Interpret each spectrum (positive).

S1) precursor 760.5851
**WEAK (0-10%)** 109.101 [C8H13+]	121.100	135.116	149.132 [C11H17+]	163.148	195.003	215.181	235.096 [C13H15O4+]	725.547 [C42H78O7P+ (H2O + NH3 lost)]
**MEDIUM (10-40%)** 81.069 [C6H9+]	95.086 [C7H11+]	758.566
**STRONG (40-100%)** 184.073 [C5H15NO4P+]	197.080 [C10H13O4+]
-> Fragments are those of a phosphatidylcholine. Mass fits PC 34:1, C42H82NO8P, as [M+H]+. Eluted at 23.1 min.

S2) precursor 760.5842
**WEAK (0-10%)** 81.070 [C6H9+]	95.085 [C7H11+]	109.101 [C8H13+]	121.101	135.117	147.116 [C11H15+]	161.133	173.132	195.002	235.096 [C13H15O4+]	589.517 [C38H69O4+]
**MEDIUM (10-40%)** 758.566
**STRONG (40-100%)** 184.073 [C5H15NO4P+]	197.081 [C10H13O4+]
-> [M+H]+ of PC 34:1, C42H82NO8P (rule-based lipid annotation). Only the total of carbons and double bonds is known. Eluted at 23.1 min.

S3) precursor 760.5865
**WEAK (0-10%)** 95.086 [C7H11+]	109.101 [C8H13+]	121.101	135.117	149.132	163.148	173.132
**MEDIUM (10-40%)** 81.070 [C6H9+]	758.564
**STRONG (40-100%)** 184.073 [C5H15NO4P+]	197.081 [C10H13O4+]
-> [M+H]+ of PC 34:1, C42H82NO8P (rule-based lipid annotation). Eluted at 23.2 min.

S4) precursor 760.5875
**WEAK (0-10%)** 81.070 [C6H9+]	95.085 [C7H11+]	121.101	163.148	195.002	589.518 [C38H69O4+]
**MEDIUM (10-40%)** 197.080 [C10H13O4+]	758.567
**STRONG (40-100%)** 184.073 [C5H15NO4P+]
-> phosphatidylcholine; PC 34:1; C42H82NO8P; [M+H]+. Eluted at 23.2 min.

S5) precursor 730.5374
**WEAK (0-10%)** 111.117 [C8H15+]	265.251 [C18H33O+]	294.279 [C19H36NO+]
**MEDIUM (10-40%)** 69.070 [C5H9+]	81.069 [C6H9+]	97.101 [C7H13+]	109.101 [C8H13+]	121.101	135.117	149.132 [C11H17+]	184.073 [C5H15NO4P+]
**STRONG (40-100%)** 95.085 [C7H11+]	589.516 [C38H69O4+]	730.534 [C40H77NO8P+ (precursor)]
-> Ion formula C40H77NO8P+; adduct and structure open. Eluted at 23.2 min.

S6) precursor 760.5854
**WEAK (0-10%)** 81.069 [C6H9+]	95.085 [C7H11+]	109.101 [C8H13+]	124.999
**MEDIUM (10-40%)** 197.080 [C10H13O4+]	758.566
**STRONG (40-100%)** 184.073 [C5H15NO4P+]
-> Lipid: PC 34:1 (C42H82NO8P, [M+H]+). Only the total of carbons and double bonds is known. Eluted at 23.2 min.

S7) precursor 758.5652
**WEAK (0-10%)** 81.069 [C6H9+]	95.085 [C7H11+]	125.000
**MEDIUM (10-40%)** 195.002	197.081 [C10H13O4+]	756.526	758.565 [C42H81NO8P+ (precursor)]
**STRONG (40-100%)** 184.073 [C5H15NO4P+]
-> Fragments are those of a phosphatidylcholine. Mass fits PC 34:2, C42H80NO8P, as [M+H]+. Only the total of carbons and double bonds is known. Eluted at 23.2 min.

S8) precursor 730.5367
**WEAK (0-10%)** 69.070 [C5H9+]	149.132 [C11H17+]	237.221 [C16H29O+]	265.253 [C18H33O+]	294.279 [C19H36NO+]
**MEDIUM (10-40%)** 81.070 [C6H9+]	95.085 [C7H11+]	109.101 [C8H13+]	111.117 [C8H15+]	121.101	135.117	184.073 [C5H15NO4P+]
**STRONG (40-100%)** 589.517 [C38H69O4+]	730.535 [C40H77NO8P+ (precursor)]
-> Ion formula C40H77NO8P+; adduct and structure open. Eluted at 23.2 min.

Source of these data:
Source: Alteromonas
MS platform: impact II
Strain: Cnat-3-28
Medium: agar
Extract: Lyophilized
Study: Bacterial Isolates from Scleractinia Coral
